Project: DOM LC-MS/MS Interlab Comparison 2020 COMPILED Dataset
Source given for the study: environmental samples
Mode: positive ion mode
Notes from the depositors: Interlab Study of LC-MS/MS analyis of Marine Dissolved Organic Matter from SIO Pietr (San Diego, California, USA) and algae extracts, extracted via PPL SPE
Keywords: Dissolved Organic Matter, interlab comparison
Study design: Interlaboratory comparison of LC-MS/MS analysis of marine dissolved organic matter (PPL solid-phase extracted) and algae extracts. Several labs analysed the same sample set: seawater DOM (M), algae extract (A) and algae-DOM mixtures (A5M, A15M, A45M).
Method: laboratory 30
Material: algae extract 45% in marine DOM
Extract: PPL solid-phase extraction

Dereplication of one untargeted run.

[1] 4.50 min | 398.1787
strong (>30%): 381.1534 [C19H25O8+ (loss of NH3)] 363.1416 [C19H23O7+ (loss of H2O + NH3)] 345.1312 [C19H21O6+ (loss of 2 H2O + NH3)] 335.1474 [C18H23O6+ (loss of CH5NO2)] 317.1367 [C18H21O5+ (loss of CH7NO3)]
medium (5-30%): 398.1812 [precursor] 381.1139 380.1732 363.1790 363.1042 335.1098 [C17H19O7+ (loss of C2H9NO)] 327.1216 [C19H19O5+ (loss of H9NO3)] 303.1217 [C17H19O5+ (loss of C2H9NO3)] 299.1263 [C18H19O4+ (loss of CH9NO4)] 289.1415 [C17H21O4+] 285.1104 [C17H17O4+] 271.1310 [C17H19O3+] 71.9681
Best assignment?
Likely formula C19H24O8 ([M+NH4]+, ion C19H28NO8+).

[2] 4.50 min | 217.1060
strong (>30%): 217.1051 [precursor] 173.0799 [C8H13O4+ (loss of C2H4O)] 155.0694 [C8H11O3+ (loss of C2H6O2)] 111.0434 [C6H7O2+]
medium (5-30%): 199.0950 [C10H15O4+ (loss of H2O)] 171.1156 157.1002 139.0747 [C8H11O2+ (loss of C2H6O3)] 129.0539 [C6H9O3+ (loss of C4H8O2)] 127.0747 [C7H11O2+ (loss of C3H6O3)] 101.0592 [C5H9O2+] 89.0591 [C4H9O2+] 83.0486 [C5H7O+] 55.0542 [C4H7+]
weak (<5%): 199.1299 111.0796 99.0435 [C5H7O2+] 85.0643 [C5H9O+]
Best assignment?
Tentative composition C10H17O5+. May be an in-source fragment.

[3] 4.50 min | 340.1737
strong (>30%): 340.1736 [precursor] 280.1530 [C15H22NO4+ (loss of C2H4O2)] 88.0388 [C3H6NO2+]
medium (5-30%): 323.1470 [C17H23O6+ (loss of NH3)] 322.1573 322.1274 305.1370 [C17H21O5+ (loss of H2O + NH3)] 262.1433 248.1272 [C14H18NO3+ (loss of C3H8O3)] 230.1157 [C14H16NO2+] 203.1059 [C13H15O2+] 202.1215 [C13H16NO+] 191.1048 [C12H15O2+] 175.1110 [C12H15O+] 161.0950 [C11H13O+] 119.0850 [C9H11+] 102.0543 [C4H8NO2+] 95.0849 [C7H11+]
Best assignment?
The ion is C17H26NO6+.

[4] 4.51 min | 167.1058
strong (>30%): 167.1057 [precursor] 149.0953 [C10H13O+ (loss of H2O)] 131.0848 [C10H11+ (loss of 2 H2O)] 121.1005 109.0642 [C7H9O+ (loss of C3H6O)] 107.0849 [C8H11+ (loss of C2H4O2)]
medium (5-30%): 125.0954 [C8H13O+ (loss of C2H2O)] 105.0693 [C8H9+ (loss of C2H6O2)] 93.0694 [C7H9+ (loss of C3H6O2)] 91.0537 [C7H7+ (loss of C3H8O2)] 84.9592 81.0695 [C6H9+ (loss of C4H6O2)] 79.0538 [C6H7+ (loss of C4H8O2)]
weak (<5%): 150.0990 97.1006 67.0540 61.0283 55.0179
What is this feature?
The ion is C10H15O2+. May be an in-source fragment.

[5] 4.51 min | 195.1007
strong (>30%): 195.1004 [precursor]
medium (5-30%): 177.0898 [C11H13O2+ (loss of H2O)] 171.0641 153.0901 [C9H13O2+ (loss of C2H2O)] 152.0823 [C9H12O2+•] 149.0953 [C10H13O+ (loss of CH2O2)] 136.0386 135.0797 [C9H11O+ (loss of C2H4O2)] 107.0849 [C8H11+ (loss of C3H4O3)]
weak (<5%): 151.0748 [C9H11O2+ (loss of C2H4O)] 137.0589 [C8H9O2+ (loss of C3H6O)] 135.1160 131.0848 [C10H11+ (loss of CH2O2 + H2O)] 122.0958 121.1005 121.0642 [C8H9O+ (loss of C3H6O2)] 93.0693 [C7H9+] 89.0591
What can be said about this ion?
The ion is C11H15O3+.

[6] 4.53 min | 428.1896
strong (>30%): 411.1686 393.1519 [C20H25O8+ (loss of H2O + NH3)] 393.1131 375.1418 [C20H23O7+ (loss of 2 H2O + NH3)] 365.1597 347.1472 [C19H23O6+ (loss of CH7NO3)] 347.1093 329.1364 [C19H21O5+ (loss of CH9NO4)]
medium (5-30%): 411.1223 365.1188 361.1263 [C19H21O7+ (loss of CH9NO2)] 357.1311 [C20H21O6+ (loss of H9NO3)] 351.1412 [C18H23O7+ (loss of C2H7NO2)] 333.1316 [C18H21O6+ (loss of C2H9NO3)] 319.1155 [C17H19O6+] 315.1208 [C18H19O5+] 301.1414 [C18H21O4+] 287.1259 [C17H19O4+]
Identity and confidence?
Likely formula C20H26O9 ([M+NH4]+, ion C20H30NO9+).

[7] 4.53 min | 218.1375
strong (>30%): 201.1110 [C10H17O4+ (loss of NH3)] 155.1058 [C9H15O2+ (loss of CH5NO2)] 137.0954 [C9H13O+ (loss of CH7NO3)] 113.0590 [C6H9O2+]
medium (5-30%): 183.1006 [C10H15O3+ (loss of H2O + NH3)] 165.0901 [C10H13O2+ (loss of 2 H2O + NH3)] 151.0745 [C9H11O2+ (loss of CH9NO2)] 123.0797 [C8H11O+ (loss of C2H9NO3)] 109.1006 [C8H13+] 95.0850 [C7H11+]
weak (<5%): 202.1143 156.0728 141.0901 127.1109 119.0849 99.0435 81.0694 [C6H9+]
What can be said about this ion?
The ion is C10H20NO4+.

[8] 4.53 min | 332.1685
strong (>30%): 297.1316 [C15H21O6+ (loss of H2O + NH3)] 279.1212 [C15H19O5+ (loss of 2 H2O + NH3)] 265.1057 [C14H17O5+ (loss of CH9NO2)] 247.0952 [C14H15O4+ (loss of CH11NO3)] 219.1004 [C13H15O3+] 167.0693 [C9H11O3+] 149.0589 [C9H9O2+] 99.0435 [C5H7O2+]
medium (5-30%): 315.1413 [C15H23O7+ (loss of NH3)] 297.0948 269.1363 [C14H21O5+ (loss of CH5NO2)] 251.1261 [C14H19O4+ (loss of CH7NO3)] 237.1108 [C13H17O4+ (loss of C2H9NO3)] 205.0851 [C12H13O3+] 201.0896 [C13H13O2+] 157.0851 [C8H13O3+] 153.0538 [C8H9O3+] 111.0436 [C6H7O2+]
What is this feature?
Likely formula C15H22O7 ([M+NH4]+, ion C15H26NO7+).

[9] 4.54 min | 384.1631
strong (>30%): 384.1625 [precursor] 367.1365 [C18H23O8+ (loss of NH3)] 349.1636 349.1259 [C18H21O7+ (loss of H2O + NH3)] 331.1154 [C18H19O6+ (loss of 2 H2O + NH3)] 321.1315 [C17H21O6+ (loss of CH5NO2)] 303.1209 [C17H19O5+ (loss of CH7NO3)]
medium (5-30%): 367.1746 366.1539 335.1101 [C17H19O7+ (loss of CH7NO)] 331.1524 313.1416 303.1573 289.1057 [C16H17O5+ (loss of C2H9NO3)] 285.1470 275.1265 [C16H19O4+] 257.1169 215.1057 [C14H15O2+]
Best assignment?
The ion is C18H26NO8+.

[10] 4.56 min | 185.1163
strong (>30%): 167.1057 [C10H15O2+ (loss of H2O)] 149.0953 [C10H13O+ (loss of 2 H2O)] 125.0954 [C8H13O+ (loss of C2H4O2)] 121.1005 107.0849 [C8H11+ (loss of C2H6O3)]
medium (5-30%): 185.1157 [precursor] 141.1265 139.1109 [C9H15O+ (loss of CH2O2)] 131.0848 [C10H11+ (loss of 3 H2O)] 109.0642 [C7H9O+ (loss of C3H8O2)] 105.0694 [C8H9+ (loss of C2H8O3)] 97.0643 [C6H9O+ (loss of C4H8O2)] 93.0693 [C7H9+ (loss of C3H8O3)] 91.0537 [C7H7+ (loss of C3H10O3)] 81.0694 [C6H9+] 79.0538 [C6H7+]
weak (<5%): 125.0590 [C7H9O2+ (loss of C3H8O)] 67.0541 [C5H7+]
Which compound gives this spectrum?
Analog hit: 3-hydroxy-4-decenoic acid | CCCCCC=CC(O)CC(=O)O | [M+H-H2O]+ | delta +15.9949 | +O. Ion formula C10H17O3+. Probably an extra oxygen (hydroxylated or oxidized form); the site is not known. Treat the relationship as a lead only.

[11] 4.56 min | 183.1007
strong (>30%): 155.1057 [C9H15O2+ (loss of CO)] 137.0954 [C9H13O+ (loss of CH2O2)] 119.0848 [C9H11+ (loss of CH2O2 + H2O)] 109.1006 [C8H13+ (loss of C2H2O3)] 95.0849 [C7H11+ (loss of C3H4O3)]
medium (5-30%): 183.1006 [precursor] 165.0900 [C10H13O2+ (loss of H2O)] 147.0796 [C10H11O+ (loss of 2 H2O)] 123.0797 [C8H11O+ (loss of C2H4O2)] 113.9630 109.0642 [C7H9O+ (loss of C3H6O2)] 99.0435 [C5H7O2+ (loss of C5H8O)] 95.0486 [C6H7O+ (loss of C4H8O2)] 93.0694 [C7H9+ (loss of C3H6O3)] 91.0537 [C7H7+ (loss of C3H8O3)] 81.0694 [C6H9+] 71.0488 [C4H7O+] 67.0540 [C5H7+]
Identity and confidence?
The ion is C10H15O3+.

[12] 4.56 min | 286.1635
strong (>30%): 269.1368 [C14H21O5+ (loss of NH3)] 251.1263 [C14H19O4+ (loss of H2O + NH3)] 165.0901 [C10H13O2+]
medium (5-30%): 233.1158 [C14H17O3+ (loss of 2 H2O + NH3)] 223.1313 [C13H19O3+ (loss of CH5NO2)] 215.1052 [C14H15O2+ (loss of H9NO3)] 205.1212 [C13H17O2+ (loss of CH7NO3)] 187.1107 [C13H15O+ (loss of CH9NO4)] 169.0853 [C9H13O3+] 163.1107 [C11H15O+] 125.0590 [C7H9O2+] 123.0796 [C8H11O+] 121.1005 109.0641 [C7H9O+] 101.0591 [C5H9O2+]
weak (<5%): 269.1026 135.1165 [C10H15+] 111.0436 [C6H7O2+]
Annotation?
Likely formula C14H20O5 ([M+NH4]+, ion C14H24NO5+).
